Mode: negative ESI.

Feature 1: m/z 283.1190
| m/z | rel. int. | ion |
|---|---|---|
| 99.0451 | 8 | C5H7O2- loss of C9H12O4 |
| 115.0401 | 2 | C5H7O3- loss of C9H12O3 |
| 121.0293 | 2 | C7H5O2- loss of C7H14O4 |
| 137.0604 | 6 | C8H9O2- loss of C6H10O4 |
| 165.0556 | 6 | C9H9O3- loss of C5H10O3 |
| 221.1174 | 7 | C13H17O3- loss of CH2O3 |
| 239.1292 | 11 | C13H19O4- loss of CO2 |
| 265.1081 | 48 | C14H17O5- loss of H2O |
| 266.1107 | 3 |  |
| 283.1187 | 100 | precursor |
Annotation: C14H19O6-; most likely C14H20O6 as [M-H]-. No structure assigned. Estimated probability 0.97. Elutes at 5.7 min. Collision energy 30.
Chance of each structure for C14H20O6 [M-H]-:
- O=C(O)CCC(O)CC(O)CCc1ccc(O)c(O)c1 (in silico), p=19%
- other, p=81%

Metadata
Acquired on: Thermo Scientific Q Exactive Plus
